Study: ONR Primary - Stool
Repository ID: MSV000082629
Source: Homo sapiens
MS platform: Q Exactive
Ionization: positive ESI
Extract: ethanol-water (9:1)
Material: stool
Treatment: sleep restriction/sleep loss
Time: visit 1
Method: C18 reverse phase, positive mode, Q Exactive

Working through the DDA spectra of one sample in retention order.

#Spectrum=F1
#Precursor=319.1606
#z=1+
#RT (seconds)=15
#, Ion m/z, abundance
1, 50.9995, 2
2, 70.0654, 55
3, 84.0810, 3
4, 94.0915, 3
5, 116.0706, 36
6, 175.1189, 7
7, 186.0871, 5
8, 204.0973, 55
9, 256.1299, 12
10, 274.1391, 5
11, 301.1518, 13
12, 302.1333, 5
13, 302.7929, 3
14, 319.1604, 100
Ion C12H23N4O6+, likely [M+H]+ of C12H22N4O6; structure open.
Candidates for C12H22N4O6 [M+H]+, with the chance of each: Imidazolone A, NC(CCCN=C1NC(=O)C(CC(O)C(O)CO)N1)C(=O)O 21% | NC1=NC(CC(O)C(O)CO)C(=O)N1CCCC(N)C(=O)O 10% | NC(CCCN=C1NC(C(=O)O)CC(C(O)CO)N1)C(=O)O (in silico) 3% | NC(CCCN=C1NCC(C(=O)C(O)C(O)CO)N1)C(=O)O (in silico) 3% | other 63%
Annotated peaks: m/z 70.0654 C4H8N+ | m/z 84.0810 C5H10N+ | m/z 116.0706 C5H10NO2+ | m/z 175.1189 C6H15N4O2+ loss of C6H8O4 | m/z 186.0871 C7H12N3O3+ loss of C5H11NO3 | m/z 204.0973 C7H14N3O4+ loss of C5H9NO2 | m/z 256.1299 C11H18N3O4+ loss of CH5NO2 | m/z 274.1391 C11H20N3O5+ loss of CH3NO | m/z 319.1604 precursor

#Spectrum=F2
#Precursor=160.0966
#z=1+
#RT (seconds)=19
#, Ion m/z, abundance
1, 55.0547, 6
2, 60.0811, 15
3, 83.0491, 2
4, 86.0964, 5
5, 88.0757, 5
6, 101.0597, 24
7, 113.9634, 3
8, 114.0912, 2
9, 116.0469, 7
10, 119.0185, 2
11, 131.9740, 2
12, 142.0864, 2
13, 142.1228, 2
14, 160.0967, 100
Tentative: C2:0 N-Acyl 5-aminovaleric acid (C7H13NO3, [M+H]+), N(CCCCC(=O)O)C(C)=O, or a close isomer.
Annotated peaks: m/z 55.0547 C4H7+ loss of C3H7NO3 | m/z 60.0811 C3H10N+ loss of C4H4O3 | m/z 83.0491 C5H7O+ loss of C2H7NO2 | m/z 88.0757 C4H10NO+ loss of C3H4O2 | m/z 101.0597 C5H9O2+ loss of C2H5NO | m/z 114.0912 C6H12NO+ loss of CH2O2 | m/z 160.0967 precursor

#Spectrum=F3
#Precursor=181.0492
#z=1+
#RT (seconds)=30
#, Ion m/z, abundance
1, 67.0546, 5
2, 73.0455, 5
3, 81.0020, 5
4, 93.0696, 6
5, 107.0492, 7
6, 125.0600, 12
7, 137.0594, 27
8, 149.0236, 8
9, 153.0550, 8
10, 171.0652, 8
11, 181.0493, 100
Ion formula C9H9O4+; adduct and structure open.
Annotated peaks: m/z 67.0546 C5H7+ loss of C4H2O4 | m/z 93.0696 C7H9+ loss of C2O4 | m/z 107.0492 C7H7O+ loss of C2H2O3 | m/z 125.0600 C7H9O2+ loss of C2O2 | m/z 137.0594 C8H9O2+ loss of CO2 | m/z 149.0236 C8H5O3+ loss of CH4O | m/z 153.0550 C8H9O3+ loss of CO | m/z 181.0493 precursor

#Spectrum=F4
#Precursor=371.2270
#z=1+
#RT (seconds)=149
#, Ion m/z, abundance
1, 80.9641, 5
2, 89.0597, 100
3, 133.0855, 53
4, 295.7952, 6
Ion formula C16H35O9+; adduct and structure open.
Annotated peaks: m/z 89.0597 C4H9O2+ | m/z 133.0855 C6H13O3+

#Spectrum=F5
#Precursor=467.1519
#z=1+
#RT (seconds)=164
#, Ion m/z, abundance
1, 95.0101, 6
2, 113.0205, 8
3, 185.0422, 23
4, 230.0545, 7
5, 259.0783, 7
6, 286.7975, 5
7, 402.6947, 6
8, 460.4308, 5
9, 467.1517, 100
Ion C20H28NaO11+, likely [M+Na]+ of C20H28O11; structure open.
Candidates for C20H28O11 [M+Na]+, with the chance of each: COC(=O)C=Cc1ccc(OC(CO)COC2OC(CO)C(O)C(O)C2O)c(OC)c1 (in silico) 11% | other 89%
Annotated peaks: m/z 95.0101 C3H4NaO2+ | m/z 113.0205 C3H6NaO3+ | m/z 185.0422 C6H10NaO5+ | m/z 230.0545 C11H11NaO4+• | m/z 259.0783 C9H16NaO7+ | m/z 467.1517 precursor

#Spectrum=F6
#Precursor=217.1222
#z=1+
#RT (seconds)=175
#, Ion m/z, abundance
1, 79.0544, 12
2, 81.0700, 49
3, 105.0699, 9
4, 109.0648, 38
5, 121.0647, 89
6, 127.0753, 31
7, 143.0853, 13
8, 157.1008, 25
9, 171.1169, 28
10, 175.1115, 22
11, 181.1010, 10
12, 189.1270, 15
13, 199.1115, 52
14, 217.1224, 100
Ion formula C14H17O2+; adduct and structure open.
Annotated peaks: m/z 79.0544 C6H7+ loss of C8H10O2 | m/z 81.0700 C6H9+ loss of C8H8O2 | m/z 105.0699 C8H9+ loss of C6H8O2 | m/z 109.0648 C7H9O+ loss of C7H8O | m/z 121.0647 C8H9O+ loss of C6H8O | m/z 127.0753 C7H11O2+ loss of C7H6 | m/z 143.0853 C11H11+ loss of C3H6O2 | m/z 157.1008 C12H13+ loss of C2H4O2 | m/z 171.1169 C13H15+ loss of CH2O2 | m/z 175.1115 C12H15O+ loss of C2H2O | m/z 181.1010 C14H13+ loss of 2 H2O | m/z 189.1270 C13H17O+ loss of CO | m/z 199.1115 C14H15O+ loss of H2O | m/z 217.1224 precursor

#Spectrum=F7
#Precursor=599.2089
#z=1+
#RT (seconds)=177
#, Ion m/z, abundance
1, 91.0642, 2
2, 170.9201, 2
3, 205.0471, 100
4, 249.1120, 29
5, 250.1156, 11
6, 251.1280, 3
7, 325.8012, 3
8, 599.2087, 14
Ion C29H36NaO12+, likely [M+Na]+ of C29H36O12; structure open.
Annotated peaks: m/z 205.0471 C9H10NaO4+ | m/z 249.1120 C14H17O4+ | m/z 599.2087 precursor

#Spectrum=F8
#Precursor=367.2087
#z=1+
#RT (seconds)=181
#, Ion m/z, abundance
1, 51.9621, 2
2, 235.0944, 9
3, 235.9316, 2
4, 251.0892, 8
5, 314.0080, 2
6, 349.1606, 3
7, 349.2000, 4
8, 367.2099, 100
Ion C18H32NaO6+, likely [M+Na]+ of C18H32O6; structure open.
Annotated peaks: m/z 235.0944 C11H16NaO4+ loss of C7H16O2 | m/z 251.0892 C11H16NaO5+ loss of C7H16O | m/z 367.2099 precursor

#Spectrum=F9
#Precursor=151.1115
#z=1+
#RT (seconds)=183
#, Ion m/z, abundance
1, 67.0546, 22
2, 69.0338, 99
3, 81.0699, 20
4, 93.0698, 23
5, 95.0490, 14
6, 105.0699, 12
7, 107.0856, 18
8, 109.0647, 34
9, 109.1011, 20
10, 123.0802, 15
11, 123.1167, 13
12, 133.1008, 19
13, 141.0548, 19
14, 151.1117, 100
Ion formula C10H15O+; adduct and structure open.
Annotated peaks: m/z 67.0546 C5H7+ loss of C5H8O | m/z 69.0338 C4H5O+ loss of C6H10 | m/z 81.0699 C6H9+ loss of C4H6O | m/z 93.0698 C7H9+ loss of C3H6O | m/z 95.0490 C6H7O+ loss of C4H8 | m/z 105.0699 C8H9+ loss of C2H6O | m/z 107.0856 C8H11+ loss of C2H4O | m/z 109.0647 C7H9O+ loss of C3H6 | m/z 109.1011 C8H13+ loss of C2H2O | m/z 123.0802 C8H11O+ loss of C2H4 | m/z 123.1167 C9H15+ loss of CO | m/z 133.1008 C10H13+ loss of H2O | m/z 151.1117 precursor

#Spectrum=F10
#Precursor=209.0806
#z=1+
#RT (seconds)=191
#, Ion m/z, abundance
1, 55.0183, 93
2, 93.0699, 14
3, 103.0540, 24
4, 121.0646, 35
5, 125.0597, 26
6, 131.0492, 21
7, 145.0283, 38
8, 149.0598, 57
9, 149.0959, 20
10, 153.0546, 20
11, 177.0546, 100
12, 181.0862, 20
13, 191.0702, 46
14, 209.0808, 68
Tentative: Sinapaldehyde (C11H12O4, [M+H]+), c1(OC)cc(C=CC=O)cc(OC)c1O, or a close isomer.
Annotated peaks: m/z 55.0183 C3H3O+ loss of C8H10O3 | m/z 93.0699 C7H9+ loss of C4H4O4 | m/z 103.0540 C8H7+ loss of C3H6O4 | m/z 121.0646 C8H9O+ loss of C3H4O3 | m/z 131.0492 C9H7O+ loss of C2H6O3 | m/z 145.0283 C9H5O2+ loss of C2H8O2 | m/z 149.0598 C9H9O2+ loss of C2H4O2 | m/z 153.0546 C8H9O3+ loss of C3H4O | m/z 177.0546 C10H9O3+ loss of CH4O | m/z 191.0702 C11H11O3+ loss of H2O | m/z 209.0808 precursor

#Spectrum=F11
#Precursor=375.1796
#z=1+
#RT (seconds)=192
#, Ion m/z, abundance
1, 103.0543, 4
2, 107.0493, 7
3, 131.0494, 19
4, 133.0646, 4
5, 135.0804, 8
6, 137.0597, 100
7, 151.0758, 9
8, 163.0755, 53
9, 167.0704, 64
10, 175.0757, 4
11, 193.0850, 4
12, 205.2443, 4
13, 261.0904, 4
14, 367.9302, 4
Ion formula C21H27O6+; adduct and structure open.
Candidates, with the chance of each: COc1cc(CC(CO)C(CO)Cc2cc(OC)c(O)c(OC)c2)ccc1O as [M+H-H2O]+ 18% | COc1cc(CC2COCC2Cc2cc(OC)c(O)c(OC)c2)ccc1O as [M+H]+ (in silico) 4% | other 78%
Annotated peaks: m/z 107.0493 C7H7O+ | m/z 131.0494 C9H7O+ | m/z 135.0804 C9H11O+ | m/z 137.0597 C8H9O2+ | m/z 151.0758 C9H11O2+ | m/z 163.0755 C10H11O2+ | m/z 167.0704 C9H11O3+ | m/z 193.0850 C11H13O3+ loss of C10H14O3

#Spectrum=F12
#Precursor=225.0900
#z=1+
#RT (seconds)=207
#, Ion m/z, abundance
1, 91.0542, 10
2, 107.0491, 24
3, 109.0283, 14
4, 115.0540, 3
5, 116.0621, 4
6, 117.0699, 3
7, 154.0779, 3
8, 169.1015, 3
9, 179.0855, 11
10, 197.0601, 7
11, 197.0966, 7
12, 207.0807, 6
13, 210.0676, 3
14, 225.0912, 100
Ion formula C15H13O2+; adduct and structure open.
Annotated peaks: m/z 91.0542 C7H7+ loss of C8H6O2 | m/z 107.0491 C7H7O+ loss of C8H6O | m/z 109.0283 C6H5O2+ loss of C9H8 | m/z 115.0540 C9H7+ loss of C6H6O2 | m/z 116.0621 C9H8+• | m/z 117.0699 C9H9+ loss of C6H4O2 | m/z 154.0779 C12H10+• | m/z 169.1015 C13H13+ loss of C2O2 | m/z 179.0855 C14H11+ loss of CH2O2 | m/z 197.0601 C13H9O2+ loss of C2H4 | m/z 197.0966 C14H13O+ loss of CO | m/z 207.0807 C15H11O+ loss of H2O | m/z 210.0676 C14H10O2+• | m/z 225.0912 precursor

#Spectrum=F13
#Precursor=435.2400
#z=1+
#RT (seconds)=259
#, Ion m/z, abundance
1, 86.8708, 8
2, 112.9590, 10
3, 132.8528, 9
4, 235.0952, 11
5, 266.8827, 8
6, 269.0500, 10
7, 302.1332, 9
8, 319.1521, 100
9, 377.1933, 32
Unassigned.

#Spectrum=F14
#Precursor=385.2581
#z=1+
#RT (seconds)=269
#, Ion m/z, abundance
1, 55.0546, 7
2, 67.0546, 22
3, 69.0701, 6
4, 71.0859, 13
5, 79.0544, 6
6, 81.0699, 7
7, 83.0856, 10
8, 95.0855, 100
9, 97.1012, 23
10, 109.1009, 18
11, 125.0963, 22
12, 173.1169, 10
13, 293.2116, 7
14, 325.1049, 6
Tentative composition C21H37O6+. This ion alone may not settle the call.
Annotated peaks: m/z 55.0546 C4H7+ | m/z 67.0546 C5H7+ | m/z 69.0701 C5H9+ | m/z 71.0859 C5H11+ | m/z 79.0544 C6H7+ | m/z 81.0699 C6H9+ | m/z 83.0856 C6H11+ | m/z 95.0855 C7H11+ | m/z 97.1012 C7H13+ | m/z 109.1009 C8H13+ | m/z 125.0963 C8H13O+ | m/z 173.1169 C9H17O3+ | m/z 293.2116 C18H29O3+ loss of C3H8O3

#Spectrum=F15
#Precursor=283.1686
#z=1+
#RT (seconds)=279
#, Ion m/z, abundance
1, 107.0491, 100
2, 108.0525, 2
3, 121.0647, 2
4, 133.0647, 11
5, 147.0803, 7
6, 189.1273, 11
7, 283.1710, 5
Ion formula C19H23O2+; adduct and structure open.
Candidates for C19H24O3 [M+H-H2O]+, with the chance of each: Centrolobol, Oc1ccc(CCCCC(O)CCc2ccc(O)cc2)cc1 10% | other 90%
Annotated peaks: m/z 107.0491 C7H7O+ loss of C12H16O | m/z 133.0647 C9H9O+ loss of C10H14O | m/z 147.0803 C10H11O+ loss of C9H12O | m/z 189.1273 C13H17O+ loss of C6H6O | m/z 283.1710 precursor

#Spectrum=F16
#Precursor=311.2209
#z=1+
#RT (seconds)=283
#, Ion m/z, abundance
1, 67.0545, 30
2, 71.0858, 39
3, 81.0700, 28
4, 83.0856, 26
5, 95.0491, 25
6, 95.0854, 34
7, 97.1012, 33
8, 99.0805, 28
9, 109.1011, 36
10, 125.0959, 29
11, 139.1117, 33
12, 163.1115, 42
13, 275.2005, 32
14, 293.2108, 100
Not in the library, but it fragments like FA 18:3;O offset by +15.9949 = +O. Formula C18H30O4, [M+H]+. The scaffold is a hypothesis.
Annotated peaks: m/z 67.0545 C5H7+ | m/z 71.0858 C5H11+ | m/z 81.0700 C6H9+ | m/z 83.0856 C6H11+ | m/z 95.0491 C6H7O+ | m/z 95.0854 C7H11+ | m/z 97.1012 C7H13+ | m/z 99.0805 C6H11O+ | m/z 109.1011 C8H13+ | m/z 125.0959 C8H13O+ loss of C10H18O3 | m/z 139.1117 C9H15O+ loss of C9H16O3 | m/z 163.1115 C11H15O+ loss of C7H16O3 | m/z 293.2108 C18H29O3+ loss of H2O

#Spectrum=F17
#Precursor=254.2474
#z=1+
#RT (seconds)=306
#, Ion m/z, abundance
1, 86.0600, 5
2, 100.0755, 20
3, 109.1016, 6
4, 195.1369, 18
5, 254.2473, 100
Ion formula C16H32NO+; adduct and structure open.
Annotated peaks: m/z 86.0600 C4H8NO+ loss of C12H24 | m/z 100.0755 C5H10NO+ loss of C11H22 | m/z 109.1016 C8H13+ loss of C8H19NO | m/z 254.2473 precursor

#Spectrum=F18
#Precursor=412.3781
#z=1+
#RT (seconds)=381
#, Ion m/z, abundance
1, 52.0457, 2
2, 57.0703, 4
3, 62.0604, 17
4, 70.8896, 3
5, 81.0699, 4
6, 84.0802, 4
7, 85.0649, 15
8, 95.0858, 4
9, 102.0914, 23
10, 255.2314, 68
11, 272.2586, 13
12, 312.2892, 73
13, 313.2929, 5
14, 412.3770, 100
Ion C25H50NO3+, likely [M+H]+ of C25H49NO3; structure open.
Candidates for C25H49NO3 [M+H]+, with the chance of each: CCCCCCCCCCCCCC(=O)OCCN1C(C)(C)CC(O)CC1(C)C (in silico) 18% | other 82%
Annotated peaks: m/z 57.0703 C4H9+ | m/z 62.0604 C2H8NO+ | m/z 81.0699 C6H9+ | m/z 84.0802 C5H10N+ | m/z 85.0649 C5H9O+ | m/z 95.0858 C7H11+ | m/z 102.0914 C5H12NO+ | m/z 255.2314 C16H31O2+ loss of C9H19NO | m/z 272.2586 C16H34NO2+ loss of C9H16O | m/z 312.2892 C19H38NO2+ loss of C6H12O | m/z 412.3770 precursor

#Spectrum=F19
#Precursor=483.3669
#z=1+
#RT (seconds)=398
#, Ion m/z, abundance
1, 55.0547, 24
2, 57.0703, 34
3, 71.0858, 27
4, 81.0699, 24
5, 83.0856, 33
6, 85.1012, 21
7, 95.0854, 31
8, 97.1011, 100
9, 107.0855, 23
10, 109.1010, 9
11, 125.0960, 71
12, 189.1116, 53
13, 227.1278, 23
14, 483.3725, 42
Level 4: C28H50O6 | [M+H]+.
Annotated peaks: m/z 55.0547 C4H7+ | m/z 57.0703 C4H9+ | m/z 71.0858 C5H11+ | m/z 81.0699 C6H9+ | m/z 83.0856 C6H11+ | m/z 85.1012 C6H13+ | m/z 95.0854 C7H11+ | m/z 97.1011 C7H13+ | m/z 107.0855 C8H11+ | m/z 109.1010 C8H13+ | m/z 125.0960 C8H13O+ | m/z 189.1116 C9H17O4+ | m/z 227.1278 C12H19O4+ | m/z 483.3725 precursor

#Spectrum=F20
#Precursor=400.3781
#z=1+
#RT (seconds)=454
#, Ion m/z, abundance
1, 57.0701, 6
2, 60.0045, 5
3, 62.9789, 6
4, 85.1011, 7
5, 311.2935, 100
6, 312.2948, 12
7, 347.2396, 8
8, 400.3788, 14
Ion formula C24H50NO3+; adduct and structure open.
Candidates for C24H50NO3 [M]+, with the chance of each: 2-hydroxyethyl-dimethyl-(2-octadecanoyloxyethyl)azanium, CCCCCCCCCCCCCCCCCC(=O)OCC[N+](C)(C)CCO 42% | other 58%
Annotated peaks: m/z 57.0701 C4H9+ | m/z 85.1011 C6H13+ | m/z 311.2935 C20H39O2+ loss of C4H11NO | m/z 400.3788 precursor

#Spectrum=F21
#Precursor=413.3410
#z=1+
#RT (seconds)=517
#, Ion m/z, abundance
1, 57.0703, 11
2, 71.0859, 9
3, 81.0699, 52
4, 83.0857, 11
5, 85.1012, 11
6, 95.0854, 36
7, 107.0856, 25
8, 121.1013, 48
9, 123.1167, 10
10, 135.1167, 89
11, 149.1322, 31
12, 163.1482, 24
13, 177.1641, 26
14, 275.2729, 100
Ion formula C28H45O2+; adduct and structure open.
Annotated peaks: m/z 57.0703 C4H9+ | m/z 71.0859 C5H11+ | m/z 81.0699 C6H9+ | m/z 83.0857 C6H11+ | m/z 85.1012 C6H13+ | m/z 95.0854 C7H11+ | m/z 107.0856 C8H11+ | m/z 121.1013 C9H13+ | m/z 123.1167 C9H15+ | m/z 135.1167 C10H15+ | m/z 149.1322 C11H17+ | m/z 163.1482 C12H19+ | m/z 177.1641 C13H21+ | m/z 275.2729 C20H35+ loss of C8H10O2
